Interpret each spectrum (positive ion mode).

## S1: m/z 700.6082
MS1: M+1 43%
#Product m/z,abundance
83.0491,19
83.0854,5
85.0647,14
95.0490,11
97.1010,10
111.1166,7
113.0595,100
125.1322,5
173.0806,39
Ion formula C41H82NO7+; adduct and structure open. RT = 996 s Collision energy 30.
Assigned peaks: m/z 173.0806 C8H13O4+; m/z 125.1322 C9H17+; m/z 113.0595 C6H9O2+; m/z 111.1166 C8H15+; m/z 97.1010 C7H13+; m/z 95.0490 C6H7O+; m/z 85.0647 C5H9O+; m/z 83.0854 C6H11+; m/z 83.0491 C5H7O+

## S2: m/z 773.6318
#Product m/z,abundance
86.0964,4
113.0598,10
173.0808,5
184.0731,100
Unknown. RT = 995 s Collision energy 30.

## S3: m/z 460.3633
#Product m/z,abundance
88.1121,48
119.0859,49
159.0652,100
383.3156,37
Ion formula C25H50NO6+; adduct and structure open. RT = 991 s Collision energy 30.
Assigned peaks: m/z 383.3156 C23H43O4+ (C2H7NO2 lost); m/z 159.0652 C7H11O4+; m/z 119.0859 C9H11+

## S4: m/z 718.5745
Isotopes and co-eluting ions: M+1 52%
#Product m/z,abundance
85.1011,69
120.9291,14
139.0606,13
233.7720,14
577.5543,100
Ion formula C40H81NO7P+; adduct and structure open. Likely class: Glycerophospholipids. RT = 994 s Collision energy 30.
Assigned peaks: m/z 577.5543 C38H73O3+ (C2H8NO4P lost); m/z 85.1011 C6H13+

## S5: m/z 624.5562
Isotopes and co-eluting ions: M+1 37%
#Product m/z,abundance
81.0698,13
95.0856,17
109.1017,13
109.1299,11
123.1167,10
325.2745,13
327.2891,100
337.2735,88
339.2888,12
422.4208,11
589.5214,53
Fragments are those of a diacylglycerol. Mass fits DG 17:0_18:2, C38H70O5, as [M+NH4]+. RT = 990 s Collision energy 30.
Assigned peaks: m/z 339.2888 C21H39O3+; m/z 337.2735 C21H37O3+; m/z 327.2891 C20H39O3+; m/z 123.1167 C9H15+; m/z 109.1017 C8H13+; m/z 95.0856 C7H11+; m/z 81.0698 C6H9+

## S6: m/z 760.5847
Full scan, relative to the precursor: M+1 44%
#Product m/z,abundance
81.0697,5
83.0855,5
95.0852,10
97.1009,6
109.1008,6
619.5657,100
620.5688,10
Level 3: PE 37:1 | C42H82NO8P | [M+H]+. RT = 991 s Collision energy 30.
Assigned peaks: m/z 619.5657 C40H75O4+ (C2H8NO4P lost); m/z 109.1008 C8H13+; m/z 97.1009 C7H13+; m/z 95.0852 C7H11+; m/z 83.0855 C6H11+; m/z 81.0697 C6H9+

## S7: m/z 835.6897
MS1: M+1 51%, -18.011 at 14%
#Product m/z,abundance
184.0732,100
Ion formula C46H96N2O8P+; adduct and structure open. RT = 990 s Collision energy 30.
Assigned peaks: m/z 184.0732 C5H15NO4P+

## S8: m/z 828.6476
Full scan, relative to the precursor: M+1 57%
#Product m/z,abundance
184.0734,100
Ion formula probably C47H91NO8P+. RT = 994 s Collision energy 30.
Assigned peaks: m/z 184.0734 C5H15NO4P+

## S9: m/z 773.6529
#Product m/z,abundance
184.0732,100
[M+H]+ of SM 39:1;O2, C44H89N2O6P. RT = 991 s Collision energy 30.
Assigned peaks: m/z 184.0732 C5H15NO4P+

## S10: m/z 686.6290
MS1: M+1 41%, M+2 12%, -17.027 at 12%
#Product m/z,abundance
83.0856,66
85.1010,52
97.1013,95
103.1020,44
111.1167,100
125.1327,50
Ion formula probably C41H84NO6+. RT = 990 s Collision energy 30.
Candidates for C41H80O6 [M+NH4]+, with the chance of each: CCCCCCCCCCCCCCCCCC(=O)OCC(CO)(CO)COC(=O)CCCCCCCCCCCCCCCCC: 16%; something else: 84%
Assigned peaks: m/z 125.1327 C9H17+; m/z 111.1167 C8H15+; m/z 97.1013 C7H13+; m/z 85.1010 C6H13+; m/z 83.0856 C6H11+

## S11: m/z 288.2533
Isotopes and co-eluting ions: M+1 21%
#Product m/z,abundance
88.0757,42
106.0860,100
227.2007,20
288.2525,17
[M+H]+ of C16H33NO3: Lauryl diethanolamide, CCCCCCCCCCCC(=O)N(CCO)CCO, or an isomer much like it. Likely class: Fatty Acyls. RT = 995 s Collision energy 30.
Candidates for C16H33NO3 [M+H]+, with the chance of each: Lauryl diethanolamide, CCCCCCCCCCCC(=O)N(CCO)CCO: 16%; something else: 84%
Assigned peaks: m/z 288.2525 C16H34NO3+ (precursor); m/z 227.2007 C14H27O2+ (C2H7NO lost); m/z 106.0860 C4H12NO2+ (C12H22O lost); m/z 88.0757 C4H10NO+

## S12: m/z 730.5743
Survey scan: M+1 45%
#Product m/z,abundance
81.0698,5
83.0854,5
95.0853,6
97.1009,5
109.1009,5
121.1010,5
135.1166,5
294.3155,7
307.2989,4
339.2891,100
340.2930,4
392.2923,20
Ion formula C41H81NO7P+; adduct and structure open. RT = 991 s Collision energy 30.
Assigned peaks: m/z 392.2923 C20H43NO4P+; m/z 339.2891 C21H39O3+; m/z 307.2989 C21H39O+; m/z 294.3155 C20H40N+; m/z 135.1166 C10H15+; m/z 121.1010 C9H13+; m/z 109.1009 C8H13+; m/z 97.1009 C7H13+; m/z 95.0853 C7H11+; m/z 83.0854 C6H11+; m/z 81.0698 C6H9+

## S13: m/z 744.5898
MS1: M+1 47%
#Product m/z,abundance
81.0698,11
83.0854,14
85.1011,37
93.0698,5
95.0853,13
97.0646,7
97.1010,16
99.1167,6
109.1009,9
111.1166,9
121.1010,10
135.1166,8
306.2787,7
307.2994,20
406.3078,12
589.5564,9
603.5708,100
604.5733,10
Ion formula probably C42H83NO7P+. RT = 991 s Collision energy 30.
Assigned peaks: m/z 603.5708 C40H75O3+ (C2H8NO4P lost); m/z 406.3078 C21H45NO4P+; m/z 307.2994 C21H39O+; m/z 306.2787 C20H36NO+; m/z 135.1166 C10H15+; m/z 121.1010 C9H13+; m/z 111.1166 C8H15+; m/z 109.1009 C8H13+; m/z 99.1167 C7H15+; m/z 97.1010 C7H13+; m/z 97.0646 C6H9O+; m/z 95.0853 C7H11+; m/z 93.0698 C7H9+; m/z 85.1011 C6H13+; m/z 83.0854 C6H11+; m/z 81.0698 C6H9+

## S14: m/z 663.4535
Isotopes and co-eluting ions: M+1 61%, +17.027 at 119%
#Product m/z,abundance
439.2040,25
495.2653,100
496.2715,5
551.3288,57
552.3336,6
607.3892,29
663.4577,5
C42H63O4P, seen as [M+H]+. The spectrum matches Tris(2,4-di-tert-butylphenyl)phosphate, CC(C)(C)c1ccc(OP(=O)(Oc2ccc(C(C)(C)C)cc2C(C)(C)C)Oc2ccc(C(C)(C)C)cc2C(C)(C)C)c(C(C)(C)C)c1 (MSI level 2). RT = 995 s Collision energy 30.
Assigned peaks: m/z 663.4577 C42H64O4P+ (precursor); m/z 607.3892 C38H56O4P+ (C4H8 lost); m/z 551.3288 C34H48O4P+ (C8H16 lost); m/z 495.2653 C30H40O4P+ (C12H24 lost)

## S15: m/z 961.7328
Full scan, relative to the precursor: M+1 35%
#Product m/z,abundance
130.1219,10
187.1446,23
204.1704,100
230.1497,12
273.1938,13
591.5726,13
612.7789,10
Not annotated. RT = 995 s Collision energy 30.

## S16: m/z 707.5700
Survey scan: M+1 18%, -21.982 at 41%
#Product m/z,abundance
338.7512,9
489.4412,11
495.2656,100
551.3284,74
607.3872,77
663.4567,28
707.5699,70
No confident match or formula. RT = 992 s Collision energy 30.

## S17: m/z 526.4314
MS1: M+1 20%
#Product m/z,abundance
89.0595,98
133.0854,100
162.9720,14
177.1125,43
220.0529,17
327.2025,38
Likely formula C27H56O8 ([M+NH4]+, ion C27H60NO8+). RT = 992 s Collision energy 30.
Candidates for C27H56O8 [M+NH4]+, with the chance of each: CCCCCCCCCCCCCOCCOCCOCCOCCOCCOCCOCCO: 19%; CCCCCCCCCCCC(C)OCCOCCOCCOCCOCCOCCOCCO (in silico): 10%; something else: 71%

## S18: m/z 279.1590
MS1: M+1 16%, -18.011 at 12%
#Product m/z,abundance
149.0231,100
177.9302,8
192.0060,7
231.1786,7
Ion formula C16H23O4+; adduct and structure open. RT = 993 s Collision energy 30.
Candidates for C16H22O4 [M+H]+, with the chance of each: Dibutyl phthalate, CCCCOC(=O)c1ccccc1C(=O)OCCCC: 26%; Octyl hydrogen phthalate, CCCCCCCCOC(=O)c1ccccc1C(=O)O: 4%; Diisobutyl phthalate, CC(C)COC(=O)c1ccccc1C(=O)OCC(C)C: 4%; something else: 66%
Assigned peaks: m/z 149.0231 C8H5O3+ (C8H18O lost)

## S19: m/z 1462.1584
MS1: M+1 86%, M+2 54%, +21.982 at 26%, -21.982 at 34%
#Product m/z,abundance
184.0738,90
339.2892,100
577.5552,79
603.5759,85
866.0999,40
No annotation. RT = 990 s Collision energy 30.

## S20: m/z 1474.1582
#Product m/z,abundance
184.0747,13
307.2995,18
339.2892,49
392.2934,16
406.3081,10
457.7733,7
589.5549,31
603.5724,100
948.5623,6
No annotation. RT = 993 s Collision energy 30.

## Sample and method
Organism or sample type: Caenorhabditis elegans
MS platform: Thermo Orbitrap ID-X Tribrid
Sample metadata: method: positive mode lipidomics, C18; material: whole worms (day 1 adults); genotype: osm-8(dr170) ptr-23(dr180) double mutant; medium: NGM plates with OP50, 51 mM NaCl; time: day 1 adult; chromatography: Reversed phase; Thermo Accucore Vanquish C18+ UHPLC (100 x 2.1mm, 1.5um)
Project: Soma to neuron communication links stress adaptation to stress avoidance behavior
